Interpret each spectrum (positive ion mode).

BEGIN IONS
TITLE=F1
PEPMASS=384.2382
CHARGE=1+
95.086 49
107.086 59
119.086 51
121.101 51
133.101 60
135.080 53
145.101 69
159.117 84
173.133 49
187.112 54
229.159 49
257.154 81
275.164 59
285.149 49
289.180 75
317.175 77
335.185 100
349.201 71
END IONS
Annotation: Ion C20H34NO6+, likely [M+NH4]+ of C20H30O6; structure open. It comes off at 580 s.
Fragment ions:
  349.201 C20H29O5+ (H2O + NH3 lost)
  335.185 C19H27O5+ (CH7NO lost)
  317.175 C19H25O4+ (CH9NO2 lost)
  289.180 C18H25O3+ (C2H9NO3 lost)
  285.149 C18H21O3+ (C2H13NO3 lost)
  275.164 C17H23O3+
  257.154 C17H21O2+
  187.112 C13H15O+
  173.133 C13H17+
  159.117 C12H15+
  145.101 C11H13+
  135.080 C9H11O+
  133.101 C10H13+
  121.101 C9H13+
  119.086 C9H11+
  107.086 C8H11+
  95.086 C7H11+

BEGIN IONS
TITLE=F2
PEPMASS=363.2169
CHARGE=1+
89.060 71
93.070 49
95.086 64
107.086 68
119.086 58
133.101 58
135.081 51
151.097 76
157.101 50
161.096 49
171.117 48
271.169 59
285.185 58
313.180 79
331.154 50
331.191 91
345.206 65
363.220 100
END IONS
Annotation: Ion C21H31O5+, likely [M+H]+ of C21H30O5; structure open. It comes off at 581 s.
Ranked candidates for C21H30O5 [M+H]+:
  ludongnin G, COC1OCC2(C)CCCC3(COC(=O)C45CC(CCC43)C(C)C5=O)C12: 8%
  COC1CC2C3(C)CCC(OC3=O)C2(C)C23CCC(C(C)C)(C=C12)OO3: 4%
  not listed: 88%
Fragment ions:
  363.220 C21H31O5+ precursor
  345.206 C21H29O4+ (H2O lost)
  331.191 C20H27O4+ (CH4O lost)
  313.180 C20H25O3+ (CH6O2 lost)
  285.185 C19H25O2+ (C2H6O3 lost)
  271.169 C18H23O2+ (C3H8O3 lost)
  171.117 C13H15+
  161.096 C11H13O+
  157.101 C12H13+
  151.097 C6H15O4+
  135.081 C9H11O+
  133.101 C10H13+
  119.086 C9H11+
  107.086 C8H11+
  95.086 C7H11+
  93.070 C7H9+

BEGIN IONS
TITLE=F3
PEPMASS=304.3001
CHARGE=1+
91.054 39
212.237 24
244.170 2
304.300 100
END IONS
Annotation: [M]+ of C21H38N: Benzododecinium, CCCCCCCCCCCC[N+](C)(C)Cc1ccccc1, or an isomer much like it. Likely class: Benzene and substituted derivatives. It comes off at 582 s.
Ranked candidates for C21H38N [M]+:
  Benzododecinium, CCCCCCCCCCCC[N+](C)(C)Cc1ccccc1: 97%
  not listed: 3%
Fragment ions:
  304.300 C21H38N+ precursor
  212.237 C14H30N+ (C7H8 lost)
  91.054 C7H7+

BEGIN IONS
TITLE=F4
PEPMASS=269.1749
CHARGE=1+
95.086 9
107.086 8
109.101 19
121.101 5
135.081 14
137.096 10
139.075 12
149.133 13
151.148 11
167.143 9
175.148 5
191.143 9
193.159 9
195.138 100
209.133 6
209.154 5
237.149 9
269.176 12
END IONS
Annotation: Ion C15H25O4+, likely [M+H]+ of C15H24O4; structure open. It comes off at 583 s.
Fragment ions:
  269.176 C15H25O4+ precursor
  237.149 C14H21O3+ (CH4O lost)
  209.154 C13H21O2+ (C2H4O2 lost)
  195.138 C12H19O2+ (C3H6O2 lost)
  193.159 C13H21O+ (C2H4O3 lost)
  191.143 C13H19O+ (C2H6O3 lost)
  175.148 C13H19+ (C2H6O4 lost)
  167.143 C11H19O+
  151.148 C11H19+
  149.133 C11H17+
  139.075 C8H11O2+
  137.096 C9H13O+
  135.081 C9H11O+
  121.101 C9H13+
  109.101 C8H13+
  107.086 C8H11+
  95.086 C7H11+

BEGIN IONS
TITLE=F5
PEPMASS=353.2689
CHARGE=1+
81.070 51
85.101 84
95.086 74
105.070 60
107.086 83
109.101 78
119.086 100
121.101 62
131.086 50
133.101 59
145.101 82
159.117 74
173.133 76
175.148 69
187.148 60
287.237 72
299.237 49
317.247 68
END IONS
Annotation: Ion C21H37O4+, likely [M+H]+ of C21H36O4; structure open. It comes off at 584 s.
Fragment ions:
  317.247 C21H33O2+ (2 H2O lost)
  299.237 C21H31O+ (3 H2O lost)
  287.237 C20H31O+ (CH6O3 lost)
  187.148 C14H19+
  175.148 C13H19+
  173.133 C13H17+
  159.117 C12H15+
  145.101 C11H13+
  133.101 C10H13+
  131.086 C10H11+
  121.101 C9H13+
  119.086 C9H11+
  109.101 C8H13+
  107.086 C8H11+
  105.070 C8H9+
  95.086 C7H11+
  85.101 C6H13+
  81.070 C6H9+

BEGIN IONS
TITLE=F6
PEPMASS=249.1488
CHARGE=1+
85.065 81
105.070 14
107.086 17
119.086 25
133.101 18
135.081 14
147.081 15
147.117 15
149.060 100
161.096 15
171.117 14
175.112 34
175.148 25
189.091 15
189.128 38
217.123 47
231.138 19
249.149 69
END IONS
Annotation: The ion is C15H21O3+. It comes off at 585 s.
Fragment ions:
  249.149 C15H21O3+ precursor
  231.138 C15H19O2+ (H2O lost)
  217.123 C14H17O2+ (CH4O lost)
  189.128 C13H17O+ (C2H4O2 lost)
  189.091 C12H13O2+ (C3H8O lost)
  175.148 C13H19+ (C2H2O3 lost)
  175.112 C12H15O+ (C3H6O2 lost)
  171.117 C13H15+ (C2H6O3 lost)
  161.096 C11H13O+ (C4H8O2 lost)
  149.060 C9H9O2+
  147.117 C11H15+
  147.081 C10H11O+
  135.081 C9H11O+
  133.101 C10H13+
  119.086 C9H11+
  107.086 C8H11+
  105.070 C8H9+
  85.065 C5H9O+

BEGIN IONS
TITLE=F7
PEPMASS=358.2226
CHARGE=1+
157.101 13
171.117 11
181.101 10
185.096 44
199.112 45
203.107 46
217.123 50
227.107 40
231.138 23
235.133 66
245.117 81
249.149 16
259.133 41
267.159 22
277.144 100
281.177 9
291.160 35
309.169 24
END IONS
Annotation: Ion C18H32NO6+, likely [M+NH4]+ of C18H28O6; structure open. It comes off at 588 s.
Fragment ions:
  309.169 C17H25O5+ (CH7NO lost)
  291.160 C17H23O4+ (CH9NO2 lost)
  277.144 C16H21O4+ (C2H11NO2 lost)
  267.159 C15H23O4+ (C3H9NO2 lost)
  259.133 C16H19O3+ (C2H13NO3 lost)
  249.149 C15H21O3+
  245.117 C15H17O3+
  231.138 C15H19O2+
  227.107 C15H15O2+
  185.096 C13H13O+
  181.101 C14H13+
  171.117 C13H15+
  157.101 C12H13+

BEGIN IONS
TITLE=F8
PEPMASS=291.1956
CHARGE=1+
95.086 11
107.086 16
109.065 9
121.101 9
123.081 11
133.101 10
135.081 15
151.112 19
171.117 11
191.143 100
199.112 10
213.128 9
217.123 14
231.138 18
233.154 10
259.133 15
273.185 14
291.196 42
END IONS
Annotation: The ion is C18H27O3+. It comes off at 589 s.
Fragment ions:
  291.196 C18H27O3+ precursor
  273.185 C18H25O2+ (H2O lost)
  233.154 C15H21O2+ (C3H6O lost)
  231.138 C15H19O2+ (C3H8O lost)
  217.123 C14H17O2+ (C4H10O lost)
  213.128 C15H17O+ (C3H10O2 lost)
  191.143 C13H19O+
  171.117 C13H15+
  151.112 C10H15O+
  135.081 C9H11O+
  133.101 C10H13+
  123.081 C8H11O+
  121.101 C9H13+
  109.065 C7H9O+
  107.086 C8H11+
  95.086 C7H11+

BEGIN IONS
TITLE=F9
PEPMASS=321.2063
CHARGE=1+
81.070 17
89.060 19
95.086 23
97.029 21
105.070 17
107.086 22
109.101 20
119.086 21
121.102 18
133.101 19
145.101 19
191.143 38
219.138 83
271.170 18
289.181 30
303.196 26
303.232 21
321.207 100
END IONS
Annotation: The ion is C19H29O4+. It comes off at 590 s.
Fragment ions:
  321.207 C19H29O4+ precursor
  303.196 C19H27O3+ (H2O lost)
  289.181 C18H25O3+ (CH4O lost)
  271.170 C18H23O2+ (CH6O2 lost)
  219.138 C14H19O2+
  191.143 C13H19O+
  145.101 C11H13+
  133.101 C10H13+
  121.102 C9H13+
  119.086 C9H11+
  109.101 C8H13+
  107.086 C8H11+
  105.070 C8H9+
  97.029 C5H5O2+
  95.086 C7H11+
  81.070 C6H9+

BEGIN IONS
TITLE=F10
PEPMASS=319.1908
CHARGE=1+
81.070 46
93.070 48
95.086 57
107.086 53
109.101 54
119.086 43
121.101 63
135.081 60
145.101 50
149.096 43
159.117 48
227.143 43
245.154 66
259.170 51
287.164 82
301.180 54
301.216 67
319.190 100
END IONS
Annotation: The ion is C19H27O4+. It comes off at 591 s.
Fragment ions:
  319.190 C19H27O4+ precursor
  301.180 C19H25O3+ (H2O lost)
  287.164 C18H23O3+ (CH4O lost)
  259.170 C17H23O2+ (C2H4O2 lost)
  245.154 C16H21O2+ (C3H6O2 lost)
  227.143 C16H19O+ (C3H8O3 lost)
  159.117 C12H15+
  149.096 C10H13O+
  145.101 C11H13+
  135.081 C9H11O+
  121.101 C9H13+
  119.086 C9H11+
  109.101 C8H13+
  107.086 C8H11+
  95.086 C7H11+
  93.070 C7H9+
  81.070 C6H9+

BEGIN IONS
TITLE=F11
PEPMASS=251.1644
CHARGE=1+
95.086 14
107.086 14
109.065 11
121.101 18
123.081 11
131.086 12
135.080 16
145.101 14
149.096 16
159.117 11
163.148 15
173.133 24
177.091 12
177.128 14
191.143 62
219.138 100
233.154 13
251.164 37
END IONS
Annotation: Ion C15H23O3+, likely [M+H]+ of C15H22O3; structure open. It comes off at 591 s.
Fragment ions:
  251.164 C15H23O3+ precursor
  233.154 C15H21O2+ (H2O lost)
  219.138 C14H19O2+ (CH4O lost)
  191.143 C13H19O+ (C2H4O2 lost)
  177.128 C12H17O+ (C3H6O2 lost)
  177.091 C11H13O2+ (C4H10O lost)
  173.133 C13H17+ (C2H6O3 lost)
  163.148 C12H19+ (C3H4O3 lost)
  159.117 C12H15+ (C3H8O3 lost)
  149.096 C10H13O+
  145.101 C11H13+
  135.080 C9H11O+
  131.086 C10H11+
  123.081 C8H11O+
  121.101 C9H13+
  109.065 C7H9O+
  107.086 C8H11+
  95.086 C7H11+

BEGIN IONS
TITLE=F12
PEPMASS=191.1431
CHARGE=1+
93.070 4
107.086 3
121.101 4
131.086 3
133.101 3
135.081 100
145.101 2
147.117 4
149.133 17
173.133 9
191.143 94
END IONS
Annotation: The ion is C13H19O+. It comes off at 592 s.
Fragment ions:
  191.143 C13H19O+ precursor
  173.133 C13H17+ (H2O lost)
  149.133 C11H17+ (C2H2O lost)
  135.081 C9H11O+ (C4H8 lost)
  93.070 C7H9+ (C6H10O lost)

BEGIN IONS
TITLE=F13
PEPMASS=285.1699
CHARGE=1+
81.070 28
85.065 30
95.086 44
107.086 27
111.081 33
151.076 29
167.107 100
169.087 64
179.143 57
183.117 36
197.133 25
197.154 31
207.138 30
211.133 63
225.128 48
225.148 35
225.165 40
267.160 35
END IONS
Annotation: The ion is C15H25O5+. It comes off at 592 s.
Fragment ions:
  267.160 C15H23O4+ (H2O lost)
  225.148 C13H21O3+ (C2H4O2 lost)
  211.133 C12H19O3+ (C3H6O2 lost)
  207.138 C13H19O2+ (C2H6O3 lost)
  197.154 C12H21O2+ (C3H4O3 lost)
  183.117 C14H15+
  179.143 C12H19O+
  169.087 C9H13O3+
  167.107 C10H15O2+
  151.076 C9H11O2+
  111.081 C7H11O+
  107.086 C8H11+
  95.086 C7H11+
  85.065 C5H9O+
  81.070 C6H9+

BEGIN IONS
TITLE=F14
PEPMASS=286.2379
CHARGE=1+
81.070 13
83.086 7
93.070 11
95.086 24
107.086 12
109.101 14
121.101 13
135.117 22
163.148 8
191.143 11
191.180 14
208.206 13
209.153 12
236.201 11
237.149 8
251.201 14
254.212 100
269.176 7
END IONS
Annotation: The ion is C16H32NO3+. It comes off at 592 s.
Fragment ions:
  254.212 C15H28NO2+ (CH4O lost)
  251.201 C16H27O2+ (H2O + NH3 lost)
  236.201 C15H26NO+ (CH6O2 lost)
  209.153 C13H21O2+ (C3H11NO lost)
  208.206 C14H26N+ (C2H6O3 lost)
  191.180 C14H23+ (C2H9NO3 lost)
  191.143 C13H19O+ (C3H13NO2 lost)
  135.117 C10H15+
  121.101 C9H13+
  109.101 C8H13+
  107.086 C8H11+
  95.086 C7H11+
  93.070 C7H9+
  83.086 C6H11+
  81.070 C6H9+

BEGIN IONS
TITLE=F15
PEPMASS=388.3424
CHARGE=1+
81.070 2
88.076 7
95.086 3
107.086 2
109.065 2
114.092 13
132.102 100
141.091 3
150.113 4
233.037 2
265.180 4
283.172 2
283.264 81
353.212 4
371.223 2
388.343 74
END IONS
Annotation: Ion C22H46NO4+, likely [M+H]+ of C22H45NO4; structure open. Likely class: Fatty Acyls. It comes off at 593 s.
Ranked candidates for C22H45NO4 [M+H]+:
  2-[bis(2-hydroxyethyl)amino]ethyl hexadecanoate, CCCCCCCCCCCCCCCC(=O)OCCN(CCO)CCO: 43%
  not listed: 57%
Fragment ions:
  388.343 C22H46NO4+ precursor
  283.264 C18H35O2+
  132.102 C6H14NO2+
  114.092 C6H12NO+
  88.076 C4H10NO+

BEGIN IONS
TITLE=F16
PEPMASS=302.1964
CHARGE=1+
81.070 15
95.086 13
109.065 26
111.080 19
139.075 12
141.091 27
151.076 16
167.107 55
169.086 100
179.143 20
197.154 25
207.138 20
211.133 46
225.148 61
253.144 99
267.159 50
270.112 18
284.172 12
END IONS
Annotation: The ion is C15H28NO5+. It comes off at 593 s.
Fragment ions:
  267.159 C15H23O4+ (H2O + NH3 lost)
  253.144 C14H21O4+ (CH7NO lost)
  225.148 C13H21O3+ (C2H7NO2 lost)
  211.133 C12H19O3+ (C3H9NO2 lost)
  207.138 C13H19O2+ (C2H9NO3 lost)
  197.154 C12H21O2+
  179.143 C12H19O+
  169.086 C9H13O3+
  167.107 C10H15O2+
  151.076 C9H11O2+
  141.091 C8H13O2+
  139.075 C8H11O2+
  111.080 C7H11O+
  109.065 C7H9O+
  95.086 C7H11+
  81.070 C6H9+

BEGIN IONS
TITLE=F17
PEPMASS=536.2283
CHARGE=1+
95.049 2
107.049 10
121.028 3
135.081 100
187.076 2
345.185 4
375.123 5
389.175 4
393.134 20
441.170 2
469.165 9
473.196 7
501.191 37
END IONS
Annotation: Ion C30H34NO8+, likely [M+NH4]+ of C30H30O8; structure open. Likely class: Benzene and substituted derivatives. It comes off at 594 s.
Fragment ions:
  501.191 C30H29O7+ (H2O + NH3 lost)
  473.196 C29H29O6+ (CH5NO2 lost)
  469.165 C29H25O6+ (CH9NO2 lost)
  393.134 C23H21O6+
  375.123 C23H19O5+
  345.185 C24H25O2+
  135.081 C9H11O+
  107.049 C7H7O+

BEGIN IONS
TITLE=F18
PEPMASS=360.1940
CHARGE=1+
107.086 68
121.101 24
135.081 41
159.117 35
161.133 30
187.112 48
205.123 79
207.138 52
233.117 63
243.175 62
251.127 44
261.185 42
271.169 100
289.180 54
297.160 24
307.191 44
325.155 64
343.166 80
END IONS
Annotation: The ion is C18H31ClNO4+. It comes off at 595 s.
Fragment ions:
  261.185 C17H25O2+ (CH6ClNO2 lost)
  243.175 C17H23O+
  207.138 C13H19O2+
  187.112 C13H15O+
  161.133 C12H17+
  159.117 C12H15+
  135.081 C9H11O+
  121.101 C9H13+
  107.086 C8H11+

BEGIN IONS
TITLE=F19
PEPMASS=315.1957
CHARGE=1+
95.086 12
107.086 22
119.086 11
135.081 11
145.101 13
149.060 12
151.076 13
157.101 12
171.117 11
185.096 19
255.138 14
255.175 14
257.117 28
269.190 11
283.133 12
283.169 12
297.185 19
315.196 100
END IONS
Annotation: The ion is C20H27O3+. It comes off at 596 s.
Fragment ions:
  315.196 C20H27O3+ precursor
  297.185 C20H25O2+ (H2O lost)
  283.169 C19H23O2+ (CH4O lost)
  269.190 C19H25O+ (CH2O2 lost)
  257.117 C16H17O3+ (C4H10 lost)
  255.175 C18H23O+ (C2H4O2 lost)
  255.138 C17H19O2+ (C3H8O lost)
  185.096 C13H13O+
  171.117 C13H15+
  157.101 C12H13+
  151.076 C9H11O2+
  149.060 C9H9O2+
  145.101 C11H13+
  135.081 C9H11O+
  119.086 C9H11+
  107.086 C8H11+
  95.086 C7H11+

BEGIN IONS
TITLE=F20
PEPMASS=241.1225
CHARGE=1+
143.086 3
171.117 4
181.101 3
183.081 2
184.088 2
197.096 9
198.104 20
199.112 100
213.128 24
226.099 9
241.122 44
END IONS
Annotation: The ion is C16H17O2+. It comes off at 596 s.
Fragment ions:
  241.122 C16H17O2+ precursor
  213.128 C15H17O+ (CO lost)
  199.112 C14H15O+ (C2H2O lost)
  198.104 C14H14O+•
  197.096 C14H13O+ (C2H4O lost)

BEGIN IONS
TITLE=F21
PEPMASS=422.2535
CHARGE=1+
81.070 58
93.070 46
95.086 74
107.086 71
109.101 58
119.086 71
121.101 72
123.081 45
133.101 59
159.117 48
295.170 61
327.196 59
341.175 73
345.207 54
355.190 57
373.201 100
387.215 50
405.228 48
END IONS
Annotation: Ion C23H36NO6+, likely [M+NH4]+ of C23H32O6; structure open. It comes off at 598 s.
Fragment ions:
  405.228 C23H33O6+ (NH3 lost)
  373.201 C22H29O5+ (CH7NO lost)
  355.190 C22H27O4+ (CH9NO2 lost)
  345.207 C21H29O4+ (C2H7NO2 lost)
  341.175 C21H25O4+ (C2H11NO2 lost)
  327.196 C21H27O3+ (C2H9NO3 lost)
  295.170 C20H23O2+
  159.117 C12H15+
  133.101 C10H13+
  123.081 C8H11O+
  121.101 C9H13+
  119.086 C9H11+
  109.101 C8H13+
  107.086 C8H11+
  95.086 C7H11+
  93.070 C7H9+
  81.070 C6H9+

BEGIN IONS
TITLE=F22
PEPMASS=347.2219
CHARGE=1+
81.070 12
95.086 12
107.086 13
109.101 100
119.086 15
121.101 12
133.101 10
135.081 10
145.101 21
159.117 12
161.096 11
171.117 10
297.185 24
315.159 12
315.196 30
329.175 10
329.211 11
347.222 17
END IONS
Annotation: Ion C21H31O4+, likely [M+H]+ of C21H30O4; structure open. It comes off at 598 s.
Fragment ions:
  347.222 C21H31O4+ precursor
  329.211 C21H29O3+ (H2O lost)
  315.196 C20H27O3+ (CH4O lost)
  297.185 C20H25O2+ (CH6O2 lost)
  171.117 C13H15+
  161.096 C11H13O+
  159.117 C12H15+
  145.101 C11H13+
  135.081 C9H11O+
  133.101 C10H13+
  121.101 C9H13+
  119.086 C9H11+
  109.101 C8H13+
  107.086 C8H11+
  95.086 C7H11+
  81.070 C6H9+

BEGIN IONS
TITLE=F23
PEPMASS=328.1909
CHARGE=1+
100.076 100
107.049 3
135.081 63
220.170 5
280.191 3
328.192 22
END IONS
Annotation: The ion is C20H26NO3+. Likely class: Benzene and substituted derivatives. It comes off at 599 s.
Fragment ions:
  328.192 C20H26NO3+ precursor
  220.170 C14H22NO+
  135.081 C9H11O+
  100.076 C5H10NO+

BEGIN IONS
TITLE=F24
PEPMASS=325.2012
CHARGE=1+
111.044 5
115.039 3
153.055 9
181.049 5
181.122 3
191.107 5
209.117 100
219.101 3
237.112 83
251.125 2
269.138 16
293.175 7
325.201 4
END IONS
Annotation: Best ion formula, uncertain: C18H29O5+. It comes off at 599 s.
Fragment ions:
  325.201 C18H29O5+ precursor
  293.175 C17H25O4+ (CH4O lost)
  269.138 C14H21O5+ (C4H8 lost)
  237.112 C13H17O4+ (C5H12O lost)
  209.117 C12H17O3+
  191.107 C12H15O2+
  181.049 C9H9O4+
  153.055 C8H9O3+
  111.044 C6H7O2+

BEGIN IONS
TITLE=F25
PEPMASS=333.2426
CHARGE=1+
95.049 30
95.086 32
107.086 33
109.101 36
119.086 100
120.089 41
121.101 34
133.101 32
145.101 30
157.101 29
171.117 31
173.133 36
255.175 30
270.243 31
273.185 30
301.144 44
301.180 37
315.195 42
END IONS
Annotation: The ion is C21H33O3+. It comes off at 599 s.
Fragment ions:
  273.185 C18H25O2+ (C3H8O lost)
  255.175 C18H23O+ (C3H10O2 lost)
  173.133 C13H17+
  171.117 C13H15+
  157.101 C12H13+
  145.101 C11H13+
  133.101 C10H13+
  121.101 C9H13+
  119.086 C9H11+
  109.101 C8H13+
  107.086 C8H11+
  95.086 C7H11+
  95.049 C6H7O+

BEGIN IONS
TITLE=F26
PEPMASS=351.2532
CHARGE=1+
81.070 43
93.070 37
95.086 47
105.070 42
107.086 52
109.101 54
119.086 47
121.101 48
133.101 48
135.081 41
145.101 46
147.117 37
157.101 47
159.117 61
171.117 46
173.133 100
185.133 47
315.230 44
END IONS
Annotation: Ion C21H35O4+, likely [M+H]+ of C21H34O4; structure open. It comes off at 600 s.
Fragment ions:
  185.133 C14H17+
  173.133 C13H17+
  171.117 C13H15+
  159.117 C12H15+
  157.101 C12H13+
  147.117 C11H15+
  145.101 C11H13+
  135.081 C9H11O+
  133.101 C10H13+
  121.101 C9H13+
  119.086 C9H11+
  109.101 C8H13+
  107.086 C8H11+
  105.070 C8H9+
  95.086 C7H11+
  93.070 C7H9+
  81.070 C6H9+

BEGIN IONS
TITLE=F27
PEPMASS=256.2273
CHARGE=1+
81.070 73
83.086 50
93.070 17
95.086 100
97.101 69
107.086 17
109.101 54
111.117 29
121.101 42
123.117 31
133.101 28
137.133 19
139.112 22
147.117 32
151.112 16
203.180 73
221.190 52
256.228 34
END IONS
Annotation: The ion is C15H30NO2+. It comes off at 601 s.
Fragment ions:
  256.228 C15H30NO2+ precursor
  221.190 C15H25O+ (H2O + NH3 lost)
  203.180 C15H23+ (2 H2O + NH3 lost)
  139.112 C9H15O+
  137.133 C10H17+
  133.101 C10H13+
  123.117 C9H15+
  121.101 C9H13+
  111.117 C8H15+
  109.101 C8H13+
  107.086 C8H11+
  97.101 C7H13+
  95.086 C7H11+
  93.070 C7H9+
  83.086 C6H11+
  81.070 C6H9+

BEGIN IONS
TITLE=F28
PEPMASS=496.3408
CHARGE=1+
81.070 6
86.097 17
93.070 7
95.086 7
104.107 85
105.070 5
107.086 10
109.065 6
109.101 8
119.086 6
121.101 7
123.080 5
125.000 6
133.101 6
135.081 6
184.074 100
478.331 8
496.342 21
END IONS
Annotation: Level 3: LPC 16:0 | C24H50NO7P | [M+H]+. It comes off at 603 s.
Fragment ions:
  496.342 C24H51NO7P+ precursor
  478.331 C24H49NO6P+ (H2O lost)
  184.074 C5H15NO4P+
  135.081 C9H11O+
  133.101 C10H13+
  125.000 C2H6O4P+
  123.080 C8H11O+
  121.101 C9H13+
  119.086 C9H11+
  109.101 C8H13+
  109.065 C7H9O+
  107.086 C8H11+
  105.070 C8H9+
  104.107 C5H14NO+
  95.086 C7H11+
  93.070 C7H9+
  86.097 C5H12N+
  81.070 C6H9+

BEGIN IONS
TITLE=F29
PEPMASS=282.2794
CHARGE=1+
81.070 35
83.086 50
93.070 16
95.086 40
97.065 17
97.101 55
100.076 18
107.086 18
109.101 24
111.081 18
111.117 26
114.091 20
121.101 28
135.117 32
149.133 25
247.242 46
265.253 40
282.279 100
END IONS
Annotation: The ion is C18H36NO+. Likely class: Fatty Acyls. It comes off at 605 s.
Fragment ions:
  282.279 C18H36NO+ precursor
  265.253 C18H33O+ (NH3 lost)
  247.242 C18H31+ (H2O + NH3 lost)
  149.133 C11H17+
  135.117 C10H15+
  121.101 C9H13+
  114.091 C6H12NO+
  111.117 C8H15+
  111.081 C7H11O+
  109.101 C8H13+
  107.086 C8H11+
  100.076 C5H10NO+
  97.101 C7H13+
  97.065 C6H9O+
  95.086 C7H11+
  93.070 C7H9+
  83.086 C6H11+
  81.070 C6H9+

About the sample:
Source given for the study: Ocean Environmental Samples
Acquired on: Q Exactive
Method: Q Exactive
Study: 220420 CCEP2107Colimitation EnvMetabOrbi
Keywords: Ocean
Repository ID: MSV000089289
